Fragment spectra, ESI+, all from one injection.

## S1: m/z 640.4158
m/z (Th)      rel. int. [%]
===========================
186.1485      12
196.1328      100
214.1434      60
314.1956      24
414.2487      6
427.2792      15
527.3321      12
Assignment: Putatively Enniatin B (C33H57N3O9, [M+H]+): CC(C)C1OC(=O)C(C(C)C)N(C)C(=O)C(C(C)C)OC(=O)C(C(C)C)N(C)C(=O)C(C(C)C)OC(=O)C(C(C)C)N(C)C1=O. (Peptidomimetics). RT = 361 s.
Fragment ions: m/z 186.1485 C10H20NO2+; m/z 196.1328 C11H18NO2+; m/z 214.1434 C11H20NO3+; m/z 314.1956 C16H28NO5+; m/z 414.2487 C21H36NO7+; m/z 427.2792 C22H39N2O6+; m/z 527.3321 C27H47N2O8+

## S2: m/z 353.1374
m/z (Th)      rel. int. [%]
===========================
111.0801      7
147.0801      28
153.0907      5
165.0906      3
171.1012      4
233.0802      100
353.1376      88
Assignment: Likely formula C21H20O5 ([M+H]+, ion C21H21O5+). RT = 362 s.
Fragment ions: m/z 111.0801 C7H11O+; m/z 147.0801 C10H11O+; m/z 153.0907 C9H13O2+; m/z 233.0802 C13H13O4+; m/z 353.1376 precursor

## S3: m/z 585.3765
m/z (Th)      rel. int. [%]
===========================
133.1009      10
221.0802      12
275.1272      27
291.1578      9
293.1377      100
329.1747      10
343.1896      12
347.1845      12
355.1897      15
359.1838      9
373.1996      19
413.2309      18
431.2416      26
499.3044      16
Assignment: Composition C35H53O7+; not identified further. RT = 363 s.
Fragment ions: m/z 133.1009 C10H13+; m/z 221.0802 C12H13O4+; m/z 275.1272 C16H19O4+; m/z 291.1578 C17H23O4+; m/z 293.1377 C16H21O5+; m/z 329.1747 C20H25O4+; m/z 343.1896 C21H27O4+; m/z 347.1845 C20H27O5+; m/z 355.1897 C22H27O4+; m/z 359.1838 C21H27O5+; m/z 373.1996 C22H29O5+; m/z 413.2309 C25H33O5+; m/z 431.2416 C25H35O6+; m/z 499.3044 C30H43O6+

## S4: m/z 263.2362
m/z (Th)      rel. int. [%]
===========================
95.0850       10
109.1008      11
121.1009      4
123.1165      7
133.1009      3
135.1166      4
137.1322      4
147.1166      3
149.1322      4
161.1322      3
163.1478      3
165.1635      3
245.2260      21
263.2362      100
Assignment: Composition C18H31O+; not identified further. Class: Fatty Acyls. RT = 363 s.
Fragment ions: m/z 95.0850 C7H11+; m/z 109.1008 C8H13+; m/z 121.1009 C9H13+; m/z 123.1165 C9H15+; m/z 133.1009 C10H13+; m/z 135.1166 C10H15+; m/z 137.1322 C10H17+; m/z 147.1166 C11H15+; m/z 149.1322 C11H17+; m/z 161.1322 C12H17+; m/z 163.1478 C12H19+; m/z 165.1635 C12H21+; m/z 245.2260 C18H29+; m/z 263.2362 precursor

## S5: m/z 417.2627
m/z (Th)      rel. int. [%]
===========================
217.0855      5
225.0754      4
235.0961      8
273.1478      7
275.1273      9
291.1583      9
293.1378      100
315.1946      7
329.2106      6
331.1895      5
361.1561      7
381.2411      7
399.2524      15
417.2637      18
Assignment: Composition C25H37O5+; not identified further. RT = 364 s.
Fragment ions: m/z 217.0855 C13H13O3+; m/z 225.0754 C11H13O5+; m/z 235.0961 C13H15O4+; m/z 273.1478 C17H21O3+; m/z 275.1273 C16H19O4+; m/z 291.1583 C17H23O4+; m/z 293.1378 C16H21O5+; m/z 315.1946 C20H27O3+; m/z 329.2106 C21H29O3+; m/z 331.1895 C20H27O4+; m/z 381.2411 C25H33O3+; m/z 399.2524 C25H35O4+; m/z 417.2637 precursor

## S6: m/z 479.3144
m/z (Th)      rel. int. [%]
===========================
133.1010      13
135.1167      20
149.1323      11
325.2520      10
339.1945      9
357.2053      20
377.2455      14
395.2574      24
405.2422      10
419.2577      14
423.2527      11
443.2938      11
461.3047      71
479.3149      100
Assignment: Composition C31H43O4+; not identified further. Another ion of the same compound would help confirm this. RT = 367 s.
Fragment ions: m/z 133.1010 C10H13+; m/z 135.1167 C10H15+; m/z 149.1323 C11H17+; m/z 325.2520 C23H33O+; m/z 339.1945 C22H27O3+; m/z 357.2053 C22H29O4+; m/z 377.2455 C26H33O2+; m/z 395.2574 C26H35O3+; m/z 405.2422 C27H33O3+; m/z 419.2577 C28H35O3+; m/z 423.2527 C27H35O4+; m/z 443.2938 C31H39O2+; m/z 461.3047 C31H41O3+; m/z 479.3149 precursor

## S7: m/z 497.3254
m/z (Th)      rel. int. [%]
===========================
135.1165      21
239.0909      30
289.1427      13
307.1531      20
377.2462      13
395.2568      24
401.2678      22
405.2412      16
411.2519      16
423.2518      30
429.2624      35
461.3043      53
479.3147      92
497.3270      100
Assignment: Composition C31H45O5+; not identified further. RT = 368 s.
Fragment ions: m/z 135.1165 C10H15+; m/z 239.0909 C12H15O5+; m/z 289.1427 C17H21O4+; m/z 307.1531 C17H23O5+; m/z 377.2462 C26H33O2+; m/z 395.2568 C26H35O3+; m/z 401.2678 C25H37O4+; m/z 411.2519 C26H35O4+; m/z 423.2518 C27H35O4+; m/z 429.2624 C26H37O5+; m/z 461.3043 C31H41O3+; m/z 479.3147 C31H43O4+; m/z 497.3270 precursor

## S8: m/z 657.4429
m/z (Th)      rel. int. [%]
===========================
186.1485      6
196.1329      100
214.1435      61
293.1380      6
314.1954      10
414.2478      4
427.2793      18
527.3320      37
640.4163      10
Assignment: C33H57N3O9, [M+NH4]+: Enniatin B or an isomer (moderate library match). CC(C)C1OC(=O)C(C(C)C)N(C)C(=O)C(C(C)C)OC(=O)C(C(C)C)N(C)C(=O)C(C(C)C)OC(=O)C(C(C)C)N(C)C1=O. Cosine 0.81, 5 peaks. RT = 369 s.
Fragment ions: m/z 196.1329 C11H18NO2+; m/z 214.1435 C11H20NO3+; m/z 427.2793 C22H39N2O6+; m/z 527.3320 C27H47N2O8+; m/z 640.4163 C33H58N3O9+

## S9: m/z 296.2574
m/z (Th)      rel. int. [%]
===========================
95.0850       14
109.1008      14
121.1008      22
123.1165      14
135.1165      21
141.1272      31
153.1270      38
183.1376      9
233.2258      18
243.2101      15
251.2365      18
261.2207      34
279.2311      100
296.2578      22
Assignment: Composition C18H34NO2+; not identified further. RT = 370 s.
Fragment ions: m/z 95.0850 C7H11+; m/z 109.1008 C8H13+; m/z 121.1008 C9H13+; m/z 123.1165 C9H15+; m/z 135.1165 C10H15+; m/z 141.1272 C9H17O+; m/z 153.1270 C10H17O+; m/z 183.1376 C11H19O2+; m/z 233.2258 C17H29+; m/z 243.2101 C18H27+; m/z 251.2365 C17H31O+; m/z 261.2207 C18H29O+; m/z 279.2311 C18H31O2+; m/z 296.2578 precursor

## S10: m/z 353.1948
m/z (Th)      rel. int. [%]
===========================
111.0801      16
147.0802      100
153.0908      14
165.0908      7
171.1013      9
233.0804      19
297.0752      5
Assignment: Likely formula C19H28O6 ([M+H]+, ion C19H29O6+). RT = 371 s.
Fragment ions: m/z 111.0801 C7H11O+; m/z 147.0802 C10H11O+; m/z 153.0908 C9H13O2+; m/z 165.0908 C10H13O2+; m/z 171.1013 C9H15O3+

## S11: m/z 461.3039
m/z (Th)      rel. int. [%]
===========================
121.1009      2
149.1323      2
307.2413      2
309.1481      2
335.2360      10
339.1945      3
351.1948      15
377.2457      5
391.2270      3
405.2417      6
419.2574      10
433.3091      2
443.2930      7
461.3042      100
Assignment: Precursor ion composition C31H41O3+; no structure assigned. RT = 375 s.
Fragment ions: m/z 121.1009 C9H13+; m/z 149.1323 C11H17+; m/z 307.2413 C23H31+; m/z 309.1481 C20H21O3+; m/z 335.2360 C24H31O+; m/z 339.1945 C22H27O3+; m/z 351.1948 C23H27O3+; m/z 377.2457 C26H33O2+; m/z 391.2270 C26H31O3+; m/z 405.2417 C27H33O3+; m/z 419.2574 C28H35O3+; m/z 433.3091 C30H41O2+; m/z 443.2930 C31H39O2+; m/z 461.3042 precursor

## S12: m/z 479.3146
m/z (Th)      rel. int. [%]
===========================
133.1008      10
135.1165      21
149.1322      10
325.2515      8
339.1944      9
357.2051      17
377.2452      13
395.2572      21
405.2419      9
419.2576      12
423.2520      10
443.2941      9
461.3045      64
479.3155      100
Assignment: Tentative composition C31H43O4+. Another ion of the same compound would help confirm this. RT = 377 s.
Fragment ions: m/z 133.1008 C10H13+; m/z 135.1165 C10H15+; m/z 149.1322 C11H17+; m/z 325.2515 C23H33O+; m/z 339.1944 C22H27O3+; m/z 357.2051 C22H29O4+; m/z 377.2452 C26H33O2+; m/z 395.2572 C26H35O3+; m/z 405.2419 C27H33O3+; m/z 419.2576 C28H35O3+; m/z 423.2520 C27H35O4+; m/z 443.2941 C31H39O2+; m/z 461.3045 C31H41O3+; m/z 479.3155 precursor

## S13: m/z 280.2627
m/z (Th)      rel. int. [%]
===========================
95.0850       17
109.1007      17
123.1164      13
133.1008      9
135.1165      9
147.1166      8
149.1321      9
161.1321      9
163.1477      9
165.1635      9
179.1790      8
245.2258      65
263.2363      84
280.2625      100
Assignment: Composition C18H34NO+; not identified further. RT = 378 s.
Fragment ions: m/z 95.0850 C7H11+; m/z 109.1007 C8H13+; m/z 123.1164 C9H15+; m/z 133.1008 C10H13+; m/z 135.1165 C10H15+; m/z 147.1166 C11H15+; m/z 149.1321 C11H17+; m/z 163.1477 C12H19+; m/z 165.1635 C12H21+; m/z 179.1790 C13H23+; m/z 245.2258 C18H29+; m/z 263.2363 C18H31O+; m/z 280.2625 precursor

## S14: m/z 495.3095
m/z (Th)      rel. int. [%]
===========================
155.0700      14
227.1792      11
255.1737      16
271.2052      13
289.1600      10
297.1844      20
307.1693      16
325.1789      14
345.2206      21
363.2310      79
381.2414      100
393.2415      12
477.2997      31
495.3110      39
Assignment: Composition C31H43O5+; not identified further. Another ion of the same compound would help confirm this. RT = 379 s.
Fragment ions: m/z 155.0700 C8H11O3+; m/z 227.1792 C17H23+; m/z 255.1737 C18H23O+; m/z 271.2052 C19H27O+; m/z 297.1844 C20H25O2+; m/z 307.1693 C21H23O2+; m/z 325.1789 C21H25O3+; m/z 345.2206 C25H29O+; m/z 363.2310 C25H31O2+; m/z 381.2414 C25H33O3+; m/z 393.2415 C26H33O3+; m/z 477.2997 C31H41O4+; m/z 495.3110 precursor

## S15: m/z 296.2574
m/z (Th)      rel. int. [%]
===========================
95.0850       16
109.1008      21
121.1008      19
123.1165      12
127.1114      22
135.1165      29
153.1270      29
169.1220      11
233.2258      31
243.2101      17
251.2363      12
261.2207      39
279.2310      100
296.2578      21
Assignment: Composition C18H34NO2+; not identified further. RT = 380 s.
Fragment ions: m/z 95.0850 C7H11+; m/z 109.1008 C8H13+; m/z 121.1008 C9H13+; m/z 123.1165 C9H15+; m/z 127.1114 C8H15O+; m/z 135.1165 C10H15+; m/z 153.1270 C10H17O+; m/z 169.1220 C10H17O2+; m/z 233.2258 C17H29+; m/z 243.2101 C18H27+; m/z 251.2363 C17H31O+; m/z 261.2207 C18H29O+; m/z 279.2310 C18H31O2+; m/z 296.2578 precursor

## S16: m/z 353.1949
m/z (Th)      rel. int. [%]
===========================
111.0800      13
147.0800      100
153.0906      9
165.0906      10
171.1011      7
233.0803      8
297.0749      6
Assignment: Likely formula C19H28O6 ([M+H]+, ion C19H29O6+). RT = 381 s.
Fragment ions: m/z 111.0800 C7H11O+; m/z 147.0800 C10H11O+; m/z 153.0906 C9H13O2+; m/z 165.0906 C10H13O2+; m/z 171.1011 C9H15O3+

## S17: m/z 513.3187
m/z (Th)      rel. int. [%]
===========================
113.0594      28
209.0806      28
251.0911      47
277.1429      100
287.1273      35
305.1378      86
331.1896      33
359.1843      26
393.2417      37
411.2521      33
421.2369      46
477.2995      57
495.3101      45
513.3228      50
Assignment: Unknown. RT = 383 s

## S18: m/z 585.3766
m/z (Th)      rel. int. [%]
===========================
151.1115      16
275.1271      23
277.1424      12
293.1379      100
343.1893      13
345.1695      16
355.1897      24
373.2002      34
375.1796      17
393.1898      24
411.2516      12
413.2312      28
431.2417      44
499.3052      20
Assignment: Likely formula C35H52O7 ([M+H]+, ion C35H53O7+). RT = 386 s.
Fragment ions: m/z 151.1115 C10H15O+; m/z 275.1271 C16H19O4+; m/z 277.1424 C16H21O4+; m/z 293.1379 C16H21O5+; m/z 343.1893 C21H27O4+; m/z 345.1695 C20H25O5+; m/z 355.1897 C22H27O4+; m/z 373.2002 C22H29O5+; m/z 375.1796 C21H27O6+; m/z 393.1898 C21H29O7+; m/z 411.2516 C26H35O4+; m/z 413.2312 C25H33O5+; m/z 431.2417 C25H35O6+; m/z 499.3052 C30H43O6+

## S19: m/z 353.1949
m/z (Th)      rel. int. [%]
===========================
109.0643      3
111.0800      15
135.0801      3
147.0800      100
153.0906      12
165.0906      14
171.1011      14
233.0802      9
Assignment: Likely formula C19H28O6 ([M+H]+, ion C19H29O6+). RT = 390 s.
Fragment ions: m/z 111.0800 C7H11O+; m/z 147.0800 C10H11O+; m/z 153.0906 C9H13O2+; m/z 165.0906 C10H13O2+; m/z 171.1011 C9H15O3+

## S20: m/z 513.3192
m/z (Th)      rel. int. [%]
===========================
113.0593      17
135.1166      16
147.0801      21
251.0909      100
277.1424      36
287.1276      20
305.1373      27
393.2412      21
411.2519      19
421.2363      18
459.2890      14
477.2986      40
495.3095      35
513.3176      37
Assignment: Composition C31H45O6+; not identified further. RT = 391 s.
Fragment ions: m/z 113.0593 C6H9O2+; m/z 135.1166 C10H15+; m/z 147.0801 C10H11O+; m/z 251.0909 C13H15O5+; m/z 277.1424 C16H21O4+; m/z 287.1276 C17H19O4+; m/z 305.1373 C17H21O5+; m/z 393.2412 C26H33O3+; m/z 411.2519 C26H35O4+; m/z 459.2890 C31H39O3+; m/z 477.2986 C31H41O4+; m/z 495.3095 C31H43O5+; m/z 513.3176 precursor

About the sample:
Source given for the study: soil microbial community
Instrument: LTQ Orbitrap Velos Pro
Study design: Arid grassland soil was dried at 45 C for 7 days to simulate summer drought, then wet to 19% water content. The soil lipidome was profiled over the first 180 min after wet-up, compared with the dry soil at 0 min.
Preparation in this study: Soil extracted with MPLEx (chloroform/methanol/water); lipid layer analysed by reversed-phase LC-MS/MS (CSH C18, 34 min gradient) on an LTQ Orbitrap Velos Pro, positive mode, HCD and CID.
Sample metadata: treatment: rewetting with water to 19% gravimetric water; material: arid grassland soil; method: LC-MS/MS positive mode, reversed-phase lipidomics; time: 30 min after wet-up
Title: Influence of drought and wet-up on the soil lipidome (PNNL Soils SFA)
Tags: soil lipidomics, drought, wet-up
